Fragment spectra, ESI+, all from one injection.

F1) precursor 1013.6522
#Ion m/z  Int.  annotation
104.1072  36  C5H14NO+
184.0742  3
459.2488  41
460.2519  11
496.3381  6
510.3524  3
518.3212  100
519.3246  28
520.3297  6
1011.1459  4
1013.6505  14  C48H100N2NaO14P2+ (precursor)
ID: Ion formula C48H100N2NaO14P2+; adduct and structure open. Class: Glycerophospholipids. tR 3.6 min.

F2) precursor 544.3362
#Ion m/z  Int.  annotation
86.0955  3
125.0003  7
146.9822  32  C2H5NaO4P+
164.9914  4
184.0738  100
185.0748  5
339.2896  27
340.2921  6
485.2642  13  C23H43NaO7P+ (C3H9N lost)
486.2657  5
544.3303  5
ID: Ion formula C26H52NNaO7P+; adduct and structure open. Class: Glycerophospholipids. tR 3.7 min.

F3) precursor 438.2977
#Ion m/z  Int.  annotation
98.9852  5  H4O4P+
112.1111  4
155.0081  5
197.0921  4
266.2848  100  C18H36N+
267.2866  20
284.2942  23  C18H38NO+
285.2956  7
364.2574  9
420.2773  4
438.2990  4  C21H45NO6P+ (precursor)
ID: C21H45NO6P+; most likely C21H44NO6P as [M+H]+. No structure assigned. Class: Glycerophospholipids. tR 3.7 min.

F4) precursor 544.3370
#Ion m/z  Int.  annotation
80.0594  4
83.0863  3
85.1023  4  C6H13+
86.0977  6  C5H12N+
95.0882  9
104.1064  8  C5H14NO+
113.0968  4  C7H13O+
119.0869  5  C9H11+
125.0000  9
125.1313  4
137.1368  6
146.9819  46  C2H5NaO4P+
147.1182  4
150.0943  4
184.0739  100
184.1089  4
185.0778  6
228.1107  5
231.0677  4
246.1477  4
247.2434  5  C18H31+
249.1237  4
339.2894  34
340.2904  7
485.2642  34  C23H43NaO7P+ (C3H9N lost)
486.2632  10  C22H42NNaO7P+ (C4H10 lost)
542.2296  3
544.3298  6
ID: Ion formula C26H52NNaO7P+; adduct and structure open. Class: Glycerophospholipids. tR 3.7 min.

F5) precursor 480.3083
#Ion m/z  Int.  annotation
79.0558  7
86.0968  16  C5H12N+
95.0882  7
98.9789  12
104.1073  50  C5H14NO+
105.1069  9
125.0021  18
135.1197  8
139.1144  7
149.0957  20  C10H13O+
149.1380  9
150.1011  7
155.0158  14
165.0902  24  C10H13O2+
166.0605  7
167.9787  8
173.0228  12
181.0272  10
184.0735  66  C5H15NO4P+
205.1245  9
240.1004  24
247.2411  7  C18H31+
266.2468  6  C17H32NO+
308.2947  22  C20H38NO+
309.3012  9
313.2702  7
339.2890  100  C21H39O3+
340.2890  24
ID: Ion formula C23H47NO7P+; adduct and structure open. Class: Glycerophospholipids. tR 3.7 min.

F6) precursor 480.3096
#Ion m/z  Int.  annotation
86.0957  9  C5H12N+
87.1035  4
93.0749  3
95.0860  5  C7H11+
97.1028  4
104.1069  68  C5H14NO+
105.1121  3
109.1006  4  C8H13+
111.0414  4
125.0007  34  C2H6O4P+
133.0700  3
140.0696  3
149.0997  4
155.0117  3
163.0148  5  C5H8O4P+
165.0909  10  C10H13O2+
181.0271  17
184.0735  100  C5H15NO4P+
185.0759  6
193.1146  3
205.1249  3
220.1510  3
240.0991  24  C8H19NO5P+
308.2999  7
313.8989  3
339.2879  22  C21H39O3+
340.2900  8
464.3468  4
ID: Ion formula C23H47NO7P+; adduct and structure open. Class: Glycerophospholipids. tR 3.8 min.

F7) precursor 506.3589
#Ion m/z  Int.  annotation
86.0959  6  C5H12N+
104.1066  36  C5H14NO+
105.1096  5
109.1046  4
124.9996  20  C2H6O4P+
166.0643  5
181.0265  9  C5H10O5P+
184.0735  100  C5H15NO4P+
240.0984  17  C8H19NO5P+
241.1026  3
327.2846  5
506.3588  20  C26H53NO6P+ (precursor)
ID: Lipid LPC O-18:2 (C26H52NO6P, [M+H]+); chains and positions are not fixed. tR 4.0 min.

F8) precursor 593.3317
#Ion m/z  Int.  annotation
167.0962  4
180.1026  50  C10H14NO2+
181.1055  5
184.0755  5  C12H10NO+
273.1538  3
289.1494  4
293.2172  3
299.1471  3
300.1413  6
301.1543  100  C17H21N2O3+
302.1584  19
303.1665  4  C12H23N4O5+
343.1643  4
466.2335  4  C26H32N3O5+
467.2325  4
469.2652  3
478.2654  3
ID: C33H45N4O6+; most likely C33H44N4O6 as [M+H]+. No structure assigned. Class: Tetrapyrroles and derivatives. tR 4.0 min.
Structure candidates for C33H44N4O6 [M+H]+, most likely first: Urobilinogen, CCC1=C(C)C(Cc2[nH]c(Cc3[nH]c(CC4NC(=O)C(C)=C4CC)c(C)c3CCC(=O)O)c(CCC(=O)O)c2C)NC1=O: 45%; something else: 55%

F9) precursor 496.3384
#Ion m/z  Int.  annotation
86.0959  14  C5H12N+
104.1078  31  C5H14NO+
123.1146  3
125.0000  7  C2H6O4P+
139.0698  4
149.0937  5
153.0806  4
155.0679  4
165.0714  3
169.0998  4  C6H18O3P+
171.0804  3
172.9016  3
179.0738  4
181.0258  5  C5H10O5P+
184.0213  4
184.0734  100  C5H15NO4P+
185.0752  4
186.9846  4
189.1295  3
229.1133  3
231.1282  3
249.1812  3
258.0670  3
258.1114  7
313.2750  8  C19H37O3+
352.8784  3
427.3343  4
496.3369  21  C24H51NO7P+ (precursor)
ID: Level 3: LPC 16:0 | C24H50NO7P | [M+H]+. The spectrum gives chain length, not branching or attachment site. tR 4.0 min.

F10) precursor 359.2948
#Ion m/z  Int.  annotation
93.0712  35  C7H9+
95.0860  47  C7H11+
105.0692  18  C8H9+
107.0853  71  C8H11+
109.1014  67  C8H13+
119.0864  18  C9H11+
121.1010  80  C9H13+
123.1166  26  C9H15+
133.1019  31  C10H13+
135.1176  100  C10H15+
136.1208  28
147.1175  37  C11H15+
149.1328  83  C11H17+
151.1116  23  C10H15O+
161.1324  37  C12H17+
163.1112  27  C11H15O+
163.1482  57  C12H19+
175.1496  30  C13H19+
177.1283  30  C12H17O+
177.1636  21  C13H21+
181.1218  29  C11H17O2+
187.1479  26  C14H19+
189.1645  25  C14H21+
195.1381  37  C12H19O2+
203.1800  22  C15H23+
249.1863  32  C16H25O2+
263.1979  20
359.2942  27  C24H39O2+ (precursor)
ID: Ion formula C24H39O2+; adduct and structure open. Class: Steroids and steroid derivatives. tR 4.2 min.

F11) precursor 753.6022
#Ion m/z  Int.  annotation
95.0854  6  C7H11+
109.0998  5
123.1156  8  C9H15+
135.1164  8  C10H15+
149.1328  22  C11H17+
151.1121  10  C10H15O+
163.1480  16  C12H19+
177.1652  13  C13H21+
181.1221  14  C11H17O2+
189.1637  8  C14H21+
195.1380  18  C12H19O2+
203.1802  6  C15H23+
205.1585  6  C14H21O+
209.1534  9  C13H21O2+
217.1939  7  C16H25+
221.1539  6  C14H21O2+
223.1700  11  C14H23O2+
235.1698  5  C15H23O2+
237.1858  6  C15H25O2+
245.2284  9  C18H29+
249.1860  15  C16H25O2+
263.1994  8  C17H27O2+
323.2742  13  C24H35+
324.2762  5
341.2829  17  C24H37O+
342.2872  6
359.2946  100  C24H39O2+
360.2977  27
ID: Ion formula C48H81O6+; adduct and structure open. Class: Steroids and steroid derivatives. tR 4.2 min.

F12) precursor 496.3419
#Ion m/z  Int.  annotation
86.0677  4
86.0980  9
104.1074  22  C5H14NO+
105.1107  7
116.0726  7
119.0912  5
125.0017  4
127.0387  4  C6H7O3+
136.0708  4
143.0811  7
146.9926  5
155.0064  7
159.1161  5  C12H15+
173.0142  4
182.9600  4
184.0737  100  C5H15NO4P+
185.0778  11
186.0730  5
186.9546  4
187.1098  5
193.0909  5
198.0746  4  C9H12NO4+
204.0806  4
313.2784  10
413.3797  5
475.2690  5
478.3318  11  C24H49NO6P+ (H2O lost)
496.3464  14
ID: Level 3: LPC 16:0 | C24H50NO7P | [M+H]+. tR 4.3 min.

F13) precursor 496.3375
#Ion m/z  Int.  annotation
95.0863  5  C7H11+
98.9879  7
104.1062  24  C5H14NO+
105.1107  7
116.0700  5  C5H10NO2+
121.1034  5
123.1215  6
125.0012  17  C2H6O4P+
135.0831  6
140.0744  5
145.0987  6
150.1065  4
151.0742  5  C9H11O2+
155.0134  7
165.0914  11  C10H13O2+
171.0840  6
184.0737  100  C5H15NO4P+
185.0758  9
186.0681  4
186.0871  9
211.1159  5
218.0965  4
219.1211  4
258.0918  7
314.2742  6
355.1528  5
479.8821  4
496.3352  4  C24H51NO7P+ (precursor)
ID: LPC 16:0, C24H50NO7P, [M+H]+; lysophosphatidylcholine by its class-specific fragments. tR 4.3 min.

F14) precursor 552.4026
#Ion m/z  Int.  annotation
86.0948  4
104.0863  4
104.1071  32  C5H14NO+
124.9979  11
125.0846  4
126.9938  5
146.0983  4
147.0796  4
166.0734  6
184.0744  100
185.0777  13
187.1018  4
195.0622  4
201.1328  4
217.1359  5
240.1147  5
258.1091  12  C8H21NO6P+
271.0447  4
369.3381  5  C23H45O3+
375.1978  4
485.3531  4
532.3718  5
534.3876  4
550.3809  10
552.3987  9  C28H59NO7P+ (precursor)
ID: lysophosphatidylcholine; LPC 20:0; C28H58NO7P; [M+H]+. tR 4.6 min.

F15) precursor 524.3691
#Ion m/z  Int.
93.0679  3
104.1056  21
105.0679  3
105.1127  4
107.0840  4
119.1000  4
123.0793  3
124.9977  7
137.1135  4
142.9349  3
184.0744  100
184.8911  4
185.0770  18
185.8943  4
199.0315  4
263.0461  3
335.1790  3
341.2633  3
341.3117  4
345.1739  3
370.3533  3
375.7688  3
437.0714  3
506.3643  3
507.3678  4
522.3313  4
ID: LPC 18:0, C26H54NO7P, [M+H]+; lysophosphatidylcholine by its class-specific fragments. tR 4.8 min.

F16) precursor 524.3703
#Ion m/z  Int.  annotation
59.9076  7
91.0521  8
104.1059  32  C5H14NO+
107.0901  9
124.9948  6
151.1452  8
163.1276  7
165.0945  8
173.0137  5
174.0977  6
179.0272  7
184.0401  5
184.0738  100  C5H15NO4P+
184.8898  8
185.0750  16
189.1146  6
202.1262  5
230.1151  8  C7H21NO5P+
239.1436  6  C17H19O+
248.1210  5
255.2086  7
258.1097  5  C8H21NO6P+
282.2782  5  C18H36NO+
341.3088  8
406.1844  7
508.3581  5
521.3242  9
ID: [M+H]+ of LPC 18:0, C26H54NO7P (rule-based lipid annotation). tR 4.9 min.

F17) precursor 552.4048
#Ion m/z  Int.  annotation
86.0981  5
87.1017  4
104.1068  17  C5H14NO+
111.1233  7
122.0322  5
124.9985  9
133.1045  5
141.0873  5
184.0318  8
184.0741  100  C5H15NO4P+
184.8969  4
185.0717  6
185.9975  8
186.0706  4
212.9426  4
231.2131  4
252.2622  4
258.1138  5
282.2737  5
347.1770  5
369.3378  7  C23H45O3+
407.8035  5
519.3120  7
534.3592  4
534.3935  6  C28H57NO6P+ (H2O lost)
535.4083  3
549.3848  5
552.4003  12  C28H59NO7P+ (precursor)
ID: lysophosphatidylcholine; LPC 20:0; C28H58NO7P; [M+H]+. tR 5.2 min.

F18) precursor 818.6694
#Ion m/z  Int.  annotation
184.0347  3
184.0745  100  C12H10NO+
185.0769  15
186.0738  4
252.2714  4
264.2717  10
265.2574  3
282.2794  13  C18H36NO+
283.2799  7
300.2905  6  C18H38NO2+
318.2993  5  C18H40NO3+
620.5947  6  C40H78NO3+
638.6078  22  C40H80NO4+
639.6074  8  C44H79O2+
656.6173  8  C40H82NO5+
657.6095  3
ID: Ion C46H92NO10+; neutral C46H91NO10, RDBE 2; structure open. tR 5.6 min.

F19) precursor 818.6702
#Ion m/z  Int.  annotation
135.1185  3
184.0743  100  C12H10NO+
185.0764  16
186.0780  3
252.2702  3
264.2711  12
265.2495  6
282.2416  3
282.2779  20  C18H36NO+
283.2918  3
300.2886  14  C18H38NO2+
301.2943  4
356.3547  3
620.5973  4  C40H78NO3+
638.6091  33  C40H80NO4+
639.6122  15
656.6157  10  C40H82NO5+
657.6159  5
ID: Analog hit: HexCer 36:0;O4 | [M+H]+ | delta +56.0626 | +C4H8. 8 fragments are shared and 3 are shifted. Likely C46H91NO10, observed as [M+H]+. The formula is firmer than the structure. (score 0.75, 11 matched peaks). tR 5.8 min.

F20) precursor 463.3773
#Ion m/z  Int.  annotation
111.1177  3
135.0822  4
137.0963  4  C9H13O+
149.0969  15  C10H13O+
163.1117  9  C11H15O+
165.0914  100  C10H13O2+
166.0952  11
175.1119  5  C12H15O+
177.0910  15  C11H13O2+
177.1290  4
178.0976  4
179.1064  4
189.0910  5  C12H13O2+
189.1278  4  C13H17O+
191.1075  16  C12H15O2+
192.1124  3
199.1125  3
203.1075  11  C13H15O2+
203.1445  5  C14H19O+
205.1224  20  C13H17O2+
206.1272  4
217.1234  5  C14H17O2+
219.1394  11  C14H19O2+
231.1379  6  C15H19O2+
247.1673  3
427.3553  12  C29H47O2+ (2 H2O lost)
ID: C29H51O4+; most likely C29H50O4 as [M+H]+. No structure assigned. Class: Prenol lipids. tR 5.8 min.
Structure candidates for C29H50O4 [M+H]+, most likely first: Cc1c(C)c2c(c(C)c1O)CCC(C)(CCCC(C)CCCC(C)(O)CCCC(C)(C)O)O2: 22%; Cc1c(C)c2c(c(C)c1O)CCC(C)(CCCC(C)CC(O)CC(C)CCCC(C)(C)O)O2: 5%; CC1=C(C)C(=O)C(CCC(C)(O)CCCC(C)CCCC(C)CCCC(C)CO)=C(C)C1=O: 4%; something else: 69%

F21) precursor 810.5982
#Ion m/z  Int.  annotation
86.0964  4
124.9991  3
146.9823  36  C2H5NaO4P+
164.9900  3
184.0740  100
185.0778  4
552.5345  5  C35H70NO3+
605.5479  12
625.5157  4
626.5825  7
627.5287  11
628.5380  6
750.5721  5  C42H82NNaO6P+ (C2H4O2 lost)
751.5244  10  C41H77NaO8P+ (C3H9N lost)
752.5322  7
753.5378  3
810.5941  10  C44H86NNaO8P+ (precursor)
ID: Ion formula C44H86NNaO8P+; adduct and structure open. Class: Glycerophospholipids. tR 6.1 min.

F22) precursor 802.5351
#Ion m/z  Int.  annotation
86.0965  6  C5H12N+
146.9824  24  C2H5NaO4P+
164.9952  5
184.0736  100
185.0775  4
313.2710  3
597.4905  5
619.4685  20
620.4749  10  C35H68NNaO4P+
743.4614  9  C41H69NaO8P+ (C3H9N lost)
744.4625  6  C40H68NNaO8P+ (C4H10 lost)
802.5330  11  C44H78NNaO8P+ (precursor)
ID: Ion formula C44H78NNaO8P+; adduct and structure open. Class: Glycerophospholipids. tR 6.2 min.

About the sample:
Organism or sample type: Mus musculus
Acquired on: impact
Study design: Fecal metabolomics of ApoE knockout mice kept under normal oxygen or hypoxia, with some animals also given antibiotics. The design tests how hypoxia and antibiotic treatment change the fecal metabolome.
Material: feces
Genotype: ApoE knockout
Dataset: ApoE-Knockout Mice Hypoxia Antibiotics
Accession: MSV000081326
